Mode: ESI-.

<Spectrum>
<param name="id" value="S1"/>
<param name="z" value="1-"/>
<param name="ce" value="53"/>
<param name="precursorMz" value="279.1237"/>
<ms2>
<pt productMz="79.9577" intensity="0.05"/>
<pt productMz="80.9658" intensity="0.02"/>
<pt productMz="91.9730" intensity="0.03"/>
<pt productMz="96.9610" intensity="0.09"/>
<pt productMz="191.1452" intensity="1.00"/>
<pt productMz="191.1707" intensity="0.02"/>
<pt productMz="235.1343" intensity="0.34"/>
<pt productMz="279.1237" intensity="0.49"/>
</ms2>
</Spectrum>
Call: Likely formula C15H20O5 ([M-H]-, ion C15H19O5-). RT = 1.0 min.
Peaks:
  279.1237 = C15H19O5- precursor
  235.1343 = C14H19O3- (loss of CO2)
  191.1452 = C13H19O- (loss of C2O4)

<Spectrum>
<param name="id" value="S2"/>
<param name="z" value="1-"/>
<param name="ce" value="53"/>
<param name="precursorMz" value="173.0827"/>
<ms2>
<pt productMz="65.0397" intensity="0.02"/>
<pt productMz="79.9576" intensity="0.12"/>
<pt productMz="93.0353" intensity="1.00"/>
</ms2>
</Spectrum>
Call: Ion formula C8H13O4-; adduct and structure open. RT = 1.1 min.
Peaks:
  93.0353 = C6H5O- (loss of C2H8O3)

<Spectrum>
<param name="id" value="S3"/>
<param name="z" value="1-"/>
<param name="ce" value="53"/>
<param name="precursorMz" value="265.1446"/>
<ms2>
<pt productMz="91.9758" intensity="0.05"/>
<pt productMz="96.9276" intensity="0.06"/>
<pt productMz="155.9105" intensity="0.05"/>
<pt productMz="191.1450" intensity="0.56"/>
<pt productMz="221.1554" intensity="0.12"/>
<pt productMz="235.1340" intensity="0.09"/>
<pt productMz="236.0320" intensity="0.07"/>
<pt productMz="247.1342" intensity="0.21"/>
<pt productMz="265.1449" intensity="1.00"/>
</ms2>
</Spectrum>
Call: Likely formula C15H22O4 ([M-H]-, ion C15H21O4-). RT = 1.2 min.
Peaks:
  265.1449 = C15H21O4- precursor
  247.1342 = C15H19O3- (loss of H2O)
  235.1340 = C14H19O3- (loss of CH2O)
  221.1554 = C14H21O2- (loss of CO2)
  191.1450 = C13H19O- (loss of C2H2O3)

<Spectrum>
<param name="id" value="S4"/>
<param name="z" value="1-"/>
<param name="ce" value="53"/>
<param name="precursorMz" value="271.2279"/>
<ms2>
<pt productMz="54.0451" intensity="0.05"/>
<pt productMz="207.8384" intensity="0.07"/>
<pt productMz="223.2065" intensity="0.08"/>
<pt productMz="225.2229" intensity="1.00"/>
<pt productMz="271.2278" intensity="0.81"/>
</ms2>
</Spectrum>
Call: Ion formula C16H31O3-; adduct and structure open. RT = 1.3 min.
Peaks:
  271.2278 = C16H31O3- precursor
  225.2229 = C15H29O- (loss of CH2O2)

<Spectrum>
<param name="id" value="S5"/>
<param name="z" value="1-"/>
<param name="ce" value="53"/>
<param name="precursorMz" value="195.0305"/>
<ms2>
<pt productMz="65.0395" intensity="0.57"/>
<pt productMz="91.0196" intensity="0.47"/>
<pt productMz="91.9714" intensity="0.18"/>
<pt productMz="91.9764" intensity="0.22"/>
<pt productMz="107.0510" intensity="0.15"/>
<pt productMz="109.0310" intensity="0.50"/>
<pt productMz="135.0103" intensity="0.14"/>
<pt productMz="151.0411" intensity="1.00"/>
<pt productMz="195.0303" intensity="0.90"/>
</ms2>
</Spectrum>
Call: Ion formula C9H7O5-; adduct and structure open. RT = 1.3 min.
Peaks:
  195.0303 = C9H7O5- precursor
  151.0411 = C8H7O3- (loss of CO2)
  107.0510 = C7H7O- (loss of C2O4)
  65.0395 = C5H5- (loss of C4H2O5)

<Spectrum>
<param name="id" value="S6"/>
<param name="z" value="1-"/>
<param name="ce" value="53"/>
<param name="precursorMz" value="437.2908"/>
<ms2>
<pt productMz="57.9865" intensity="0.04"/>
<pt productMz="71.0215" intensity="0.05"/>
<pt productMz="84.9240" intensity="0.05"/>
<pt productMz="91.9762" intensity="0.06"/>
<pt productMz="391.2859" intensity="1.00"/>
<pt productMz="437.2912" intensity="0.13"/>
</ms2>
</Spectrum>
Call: Ion formula C25H41O6-; adduct and structure open. RT = 1.4 min.
Peaks:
  437.2912 = C25H41O6- precursor
  391.2859 = C24H39O4- (loss of CH2O2)

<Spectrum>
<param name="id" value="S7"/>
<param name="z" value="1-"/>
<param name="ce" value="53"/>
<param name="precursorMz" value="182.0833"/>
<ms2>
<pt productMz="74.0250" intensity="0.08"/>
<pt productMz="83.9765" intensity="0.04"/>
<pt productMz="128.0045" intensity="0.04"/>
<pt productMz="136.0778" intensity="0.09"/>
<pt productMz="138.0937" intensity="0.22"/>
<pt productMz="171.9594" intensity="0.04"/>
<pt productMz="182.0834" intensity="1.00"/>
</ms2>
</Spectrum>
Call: Ion formula C9H12NO3-; adduct and structure open. RT = 1.5 min.
Peaks:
  182.0834 = C9H12NO3- precursor
  138.0937 = C8H12NO- (loss of CO2)
  136.0778 = C8H10NO- (loss of CH2O2)
  74.0250 = C2H4NO2- (loss of C7H8O)

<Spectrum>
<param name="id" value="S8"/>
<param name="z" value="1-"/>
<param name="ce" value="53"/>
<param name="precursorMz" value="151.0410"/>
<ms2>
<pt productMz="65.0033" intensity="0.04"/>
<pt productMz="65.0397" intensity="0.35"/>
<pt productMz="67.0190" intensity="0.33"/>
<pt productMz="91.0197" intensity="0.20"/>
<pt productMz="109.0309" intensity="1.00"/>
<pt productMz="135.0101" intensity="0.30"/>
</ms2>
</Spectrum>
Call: Ion formula C8H7O3-; adduct and structure open. RT = 1.6 min.
Peaks:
  109.0309 = C6H5O2- (loss of C2H2O)
  67.0190 = C4H3O- (loss of C4H4O2)
  65.0397 = C5H5- (loss of C3H2O3)

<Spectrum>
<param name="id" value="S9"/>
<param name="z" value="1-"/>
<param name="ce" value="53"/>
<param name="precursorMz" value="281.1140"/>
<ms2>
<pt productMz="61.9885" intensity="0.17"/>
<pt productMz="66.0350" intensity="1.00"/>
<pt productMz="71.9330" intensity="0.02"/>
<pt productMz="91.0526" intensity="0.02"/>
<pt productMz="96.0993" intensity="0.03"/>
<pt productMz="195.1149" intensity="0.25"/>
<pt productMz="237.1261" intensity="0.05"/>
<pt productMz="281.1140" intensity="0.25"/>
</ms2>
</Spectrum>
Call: The ion is best explained as C13H17N2O5-. RT = 1.7 min.
Peaks:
  281.1140 = C13H17N2O5- precursor
  237.1261 = C12H17N2O3- (loss of CO2)
  195.1149 = C10H15N2O2- (loss of C3H2O3)
  66.0350 = C4H4N-

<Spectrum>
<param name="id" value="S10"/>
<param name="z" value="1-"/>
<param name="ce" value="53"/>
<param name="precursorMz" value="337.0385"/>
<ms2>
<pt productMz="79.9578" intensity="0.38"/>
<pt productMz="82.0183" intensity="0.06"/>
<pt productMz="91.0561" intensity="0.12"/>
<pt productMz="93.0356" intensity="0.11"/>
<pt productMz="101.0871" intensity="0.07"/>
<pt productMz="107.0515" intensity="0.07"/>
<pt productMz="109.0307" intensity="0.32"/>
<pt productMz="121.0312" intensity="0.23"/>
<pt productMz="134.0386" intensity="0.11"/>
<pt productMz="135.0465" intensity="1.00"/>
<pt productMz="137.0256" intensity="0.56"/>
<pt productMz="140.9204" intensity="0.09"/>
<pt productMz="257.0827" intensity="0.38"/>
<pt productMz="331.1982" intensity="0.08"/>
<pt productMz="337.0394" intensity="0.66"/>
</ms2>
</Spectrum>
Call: Likely formula C15H14O7S ([M-H]-, ion C15H13O7S-). RT = 1.8 min.
Peaks:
  337.0394 = C15H13O7S- precursor
  257.0827 = C15H13O4- (loss of SO3)
  137.0256 = C7H5O3-
  135.0465 = C8H7O2-
  134.0386 = C8H6O2-•
  109.0307 = C6H5O2-
  107.0515 = C7H7O-
  93.0356 = C6H5O-
  91.0561 = C7H7-

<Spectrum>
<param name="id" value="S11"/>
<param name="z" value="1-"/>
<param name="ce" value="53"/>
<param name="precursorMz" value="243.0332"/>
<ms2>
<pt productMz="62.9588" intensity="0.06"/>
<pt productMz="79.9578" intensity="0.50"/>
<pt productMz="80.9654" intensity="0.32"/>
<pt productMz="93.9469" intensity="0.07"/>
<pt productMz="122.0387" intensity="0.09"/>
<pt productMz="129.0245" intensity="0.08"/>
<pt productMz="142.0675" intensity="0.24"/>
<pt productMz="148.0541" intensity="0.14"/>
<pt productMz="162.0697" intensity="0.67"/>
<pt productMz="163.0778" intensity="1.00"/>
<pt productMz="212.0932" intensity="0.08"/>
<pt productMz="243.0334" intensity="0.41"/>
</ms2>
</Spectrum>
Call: Likely formula C10H12O5S ([M-H]-, ion C10H11O5S-). RT = 2.0 min.
Peaks:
  243.0334 = C10H11O5S- precursor
  163.0778 = C10H11O2- (loss of SO3)
  162.0697 = C10H10O2-•
  148.0541 = C9H8O2-•
  80.9654 = HO3S- (loss of C10H10O2)

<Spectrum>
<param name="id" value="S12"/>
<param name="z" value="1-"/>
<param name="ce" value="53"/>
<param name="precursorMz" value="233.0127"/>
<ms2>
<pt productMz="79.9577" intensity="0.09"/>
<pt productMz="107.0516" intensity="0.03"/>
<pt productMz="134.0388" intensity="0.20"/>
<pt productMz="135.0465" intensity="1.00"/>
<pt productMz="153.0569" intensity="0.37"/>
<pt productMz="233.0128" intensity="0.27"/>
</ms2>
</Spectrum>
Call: Likely formula C8H10O6S ([M-H]-, ion C8H9O6S-). Likely class: Organic sulfuric acids and derivatives. RT = 2.4 min.
Chance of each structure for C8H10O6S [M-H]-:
  CC(O)c1ccc(O)c(OS(=O)(=O)O)c1 (in silico), p=13%
  CC(O)c1ccc(OS(=O)(=O)O)c(O)c1 (in silico), p=4%
  something else, p=83%
Peaks:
  233.0128 = C8H9O6S- precursor
  153.0569 = C8H9O3- (loss of SO3)
  135.0465 = C8H7O2- (loss of H2O4S)
  134.0388 = C8H6O2-•

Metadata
Organism: Rattus norvegicus
MS platform: Thermo Q Exactive Orbitrap
Study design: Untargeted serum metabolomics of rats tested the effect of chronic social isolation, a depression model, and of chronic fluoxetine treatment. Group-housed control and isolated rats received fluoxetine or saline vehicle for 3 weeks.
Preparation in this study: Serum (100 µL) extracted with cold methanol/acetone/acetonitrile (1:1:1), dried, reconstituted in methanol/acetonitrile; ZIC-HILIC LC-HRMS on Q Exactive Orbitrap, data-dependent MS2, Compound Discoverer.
Health: control (group housed)
Treatment: vehicle (saline)
Material: serum
Time: 3 weeks treatment
Title: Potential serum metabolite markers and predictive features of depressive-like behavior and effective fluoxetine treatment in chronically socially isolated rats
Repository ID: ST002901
